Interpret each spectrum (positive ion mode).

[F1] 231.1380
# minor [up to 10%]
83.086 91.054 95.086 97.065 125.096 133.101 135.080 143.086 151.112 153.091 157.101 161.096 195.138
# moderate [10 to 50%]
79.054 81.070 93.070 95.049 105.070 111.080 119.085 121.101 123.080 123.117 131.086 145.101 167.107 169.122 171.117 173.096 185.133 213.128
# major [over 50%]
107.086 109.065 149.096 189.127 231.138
Fragments: 213.128 C15H17O+, 189.127 C13H17O+, 149.096 C10H13O+, 131.086 C10H11+, 109.065 C7H9O+, 107.086 C8H11+. Ion formula C15H19O2+; adduct and structure open. Eluted at 5.1 min.

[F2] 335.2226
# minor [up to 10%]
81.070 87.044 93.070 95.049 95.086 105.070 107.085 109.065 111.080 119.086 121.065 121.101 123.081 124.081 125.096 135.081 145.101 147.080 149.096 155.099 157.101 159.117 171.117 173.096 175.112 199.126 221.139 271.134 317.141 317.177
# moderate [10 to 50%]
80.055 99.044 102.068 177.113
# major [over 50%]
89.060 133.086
Ion C20H31O4+, likely [M+H]+ of C20H30O4; structure open. Eluted at 4.8 min.

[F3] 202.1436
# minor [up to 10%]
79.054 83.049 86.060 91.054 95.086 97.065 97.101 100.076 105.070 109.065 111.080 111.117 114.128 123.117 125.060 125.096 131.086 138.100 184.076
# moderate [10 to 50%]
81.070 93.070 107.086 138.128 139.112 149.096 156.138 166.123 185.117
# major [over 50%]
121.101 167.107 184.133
Ion formula C10H20NO3+; adduct and structure open. Eluted at 5.0 min.

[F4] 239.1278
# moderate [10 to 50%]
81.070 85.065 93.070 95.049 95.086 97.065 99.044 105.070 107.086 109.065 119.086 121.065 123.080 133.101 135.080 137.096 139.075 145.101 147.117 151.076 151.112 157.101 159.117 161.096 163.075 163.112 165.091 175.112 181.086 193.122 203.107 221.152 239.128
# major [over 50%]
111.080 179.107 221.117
Ion C13H19O4+, likely [M+H]+ of C13H18O4; structure open. Eluted at 5.0 min.

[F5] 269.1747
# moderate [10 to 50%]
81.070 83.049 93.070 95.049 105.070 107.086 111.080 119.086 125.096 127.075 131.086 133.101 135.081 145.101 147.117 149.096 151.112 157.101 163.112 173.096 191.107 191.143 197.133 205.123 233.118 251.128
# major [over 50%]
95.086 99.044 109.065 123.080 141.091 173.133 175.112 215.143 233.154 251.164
Ion C15H25O4+, likely [M+H]+ of C15H24O4; structure open. Eluted at 4.8 min.

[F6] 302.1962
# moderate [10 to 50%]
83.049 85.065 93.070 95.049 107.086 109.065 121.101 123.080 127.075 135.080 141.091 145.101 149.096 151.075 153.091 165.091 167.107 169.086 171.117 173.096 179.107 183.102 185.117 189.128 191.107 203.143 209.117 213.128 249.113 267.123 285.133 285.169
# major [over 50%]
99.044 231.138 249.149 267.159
Ion formula C15H28NO5+; adduct and structure open. Eluted at 4.9 min.

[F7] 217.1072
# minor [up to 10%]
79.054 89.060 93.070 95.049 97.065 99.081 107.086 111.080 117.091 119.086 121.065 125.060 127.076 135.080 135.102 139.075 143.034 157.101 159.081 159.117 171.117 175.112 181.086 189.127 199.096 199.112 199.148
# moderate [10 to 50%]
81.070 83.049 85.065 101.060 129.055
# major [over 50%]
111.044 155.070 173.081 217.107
Ion formula C10H17O5+; adduct and structure open. Eluted at 4.8 min.

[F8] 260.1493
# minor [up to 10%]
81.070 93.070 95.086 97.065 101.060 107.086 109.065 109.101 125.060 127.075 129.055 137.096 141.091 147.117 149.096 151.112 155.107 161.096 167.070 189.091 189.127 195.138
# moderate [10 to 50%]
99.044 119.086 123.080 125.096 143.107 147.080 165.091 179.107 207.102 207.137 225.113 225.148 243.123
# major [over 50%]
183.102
Assigned ions: 207.102 C12H15O3+, 183.102 C10H15O3+, 165.091 C10H13O2+. Ion formula C12H22NO5+; adduct and structure open. Eluted at 4.7 min.

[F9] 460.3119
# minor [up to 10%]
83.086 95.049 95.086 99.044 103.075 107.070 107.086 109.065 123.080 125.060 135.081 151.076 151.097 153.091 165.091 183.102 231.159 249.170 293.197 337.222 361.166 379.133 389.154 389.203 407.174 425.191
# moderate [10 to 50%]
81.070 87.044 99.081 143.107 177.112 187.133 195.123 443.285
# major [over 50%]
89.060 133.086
Ion C20H46NO10+, likely [M+NH4]+ of C20H42O10; structure open. Likely class: Organooxygen compounds. Eluted at 5.0 min.

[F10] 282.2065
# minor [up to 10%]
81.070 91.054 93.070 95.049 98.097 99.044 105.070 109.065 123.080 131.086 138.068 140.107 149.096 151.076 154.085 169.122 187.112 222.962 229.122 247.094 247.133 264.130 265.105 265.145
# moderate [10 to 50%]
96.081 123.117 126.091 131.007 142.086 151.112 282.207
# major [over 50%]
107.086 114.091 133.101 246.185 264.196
Ion formula C16H28NO3+; adduct and structure open. Eluted at 4.9 min.

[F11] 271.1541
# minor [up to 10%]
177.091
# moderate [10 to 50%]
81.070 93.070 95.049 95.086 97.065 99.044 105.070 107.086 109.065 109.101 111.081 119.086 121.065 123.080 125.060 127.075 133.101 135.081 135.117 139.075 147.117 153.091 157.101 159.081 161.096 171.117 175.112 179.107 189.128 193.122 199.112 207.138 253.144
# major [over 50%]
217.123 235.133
Ion formula C14H23O5+; adduct and structure open. Eluted at 4.8 min.

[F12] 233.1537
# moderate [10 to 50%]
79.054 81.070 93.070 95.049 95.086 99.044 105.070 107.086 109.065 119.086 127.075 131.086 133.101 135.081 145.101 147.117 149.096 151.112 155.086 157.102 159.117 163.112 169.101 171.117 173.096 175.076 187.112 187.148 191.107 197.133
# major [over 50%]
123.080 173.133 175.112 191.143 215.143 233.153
Ion formula C15H21O2+; adduct and structure open. Eluted at 4.9 min.

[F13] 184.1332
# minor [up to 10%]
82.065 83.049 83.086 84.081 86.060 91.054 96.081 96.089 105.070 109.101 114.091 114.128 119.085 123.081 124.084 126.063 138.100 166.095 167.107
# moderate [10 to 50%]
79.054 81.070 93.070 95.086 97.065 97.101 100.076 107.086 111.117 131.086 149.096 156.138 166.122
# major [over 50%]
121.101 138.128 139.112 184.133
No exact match. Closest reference: Sebacic acid, O=C(O)CCCCCCCCC(=O)O ([M+H-H2O]+ 185.1172), shifted by -0.9840 (+HN -O). That gives C10H18NO2+. The scaffold is a hypothesis. Eluted at 5.0 min.

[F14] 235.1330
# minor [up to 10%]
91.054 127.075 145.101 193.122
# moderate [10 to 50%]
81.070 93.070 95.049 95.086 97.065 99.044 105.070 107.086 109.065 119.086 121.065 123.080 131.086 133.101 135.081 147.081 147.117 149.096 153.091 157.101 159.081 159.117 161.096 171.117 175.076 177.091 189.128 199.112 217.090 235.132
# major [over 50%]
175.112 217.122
Assigned ions: 217.122 C14H17O2+, 199.112 C14H15O+, 175.112 C12H15O+, 93.070 C7H9+. Ion formula C14H19O3+; adduct and structure open. Eluted at 4.9 min.

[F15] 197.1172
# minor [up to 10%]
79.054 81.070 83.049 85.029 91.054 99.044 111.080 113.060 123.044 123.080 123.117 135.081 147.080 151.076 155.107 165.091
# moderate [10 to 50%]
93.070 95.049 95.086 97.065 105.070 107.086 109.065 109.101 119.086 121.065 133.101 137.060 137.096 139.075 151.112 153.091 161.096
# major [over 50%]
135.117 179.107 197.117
Neutral losses: H2O (water) to 179.107. Formula C11H16O3, ion [M+H]+. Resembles Loliolide (CC1(C)CC(O)CC2(C)OC(=O)C=C12) but not peak for peak; possibly an isomer. Eluted at 5.0 min.

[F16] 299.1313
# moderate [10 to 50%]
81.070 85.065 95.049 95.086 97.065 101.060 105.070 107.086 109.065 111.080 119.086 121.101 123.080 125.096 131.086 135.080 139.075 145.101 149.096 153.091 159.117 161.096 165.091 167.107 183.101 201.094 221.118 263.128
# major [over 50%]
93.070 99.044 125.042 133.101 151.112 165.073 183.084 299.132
Ion formula C15H23O4S+; adduct and structure open. Eluted at 5.1 min.

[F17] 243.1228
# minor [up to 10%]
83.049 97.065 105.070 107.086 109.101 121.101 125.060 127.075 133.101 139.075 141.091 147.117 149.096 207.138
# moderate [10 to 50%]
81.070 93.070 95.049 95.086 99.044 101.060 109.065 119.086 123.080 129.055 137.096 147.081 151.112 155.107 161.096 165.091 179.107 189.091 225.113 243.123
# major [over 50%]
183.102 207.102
Ion formula C12H19O5+; adduct and structure open. Eluted at 4.8 min.

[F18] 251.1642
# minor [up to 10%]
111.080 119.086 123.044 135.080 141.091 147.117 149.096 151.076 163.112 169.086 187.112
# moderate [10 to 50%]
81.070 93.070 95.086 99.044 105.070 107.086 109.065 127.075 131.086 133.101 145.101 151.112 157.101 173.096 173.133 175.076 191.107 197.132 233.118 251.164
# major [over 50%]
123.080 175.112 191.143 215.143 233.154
Ion C15H23O3+, likely [M+H]+ of C15H22O3; structure open. Eluted at 4.9 min.

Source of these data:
Source given for the study: environmental samples
Mass spectrometer: Q Exactive
Study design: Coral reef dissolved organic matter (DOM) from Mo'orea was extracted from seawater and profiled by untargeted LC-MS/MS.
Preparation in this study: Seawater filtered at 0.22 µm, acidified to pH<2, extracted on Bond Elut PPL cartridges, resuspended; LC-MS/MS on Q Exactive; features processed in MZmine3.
Setting: coral reef, Mo'orea
Method: Q Exactive LC-MS/MS, PPL extract
Material: seawater DOM (PPL extract)
Title: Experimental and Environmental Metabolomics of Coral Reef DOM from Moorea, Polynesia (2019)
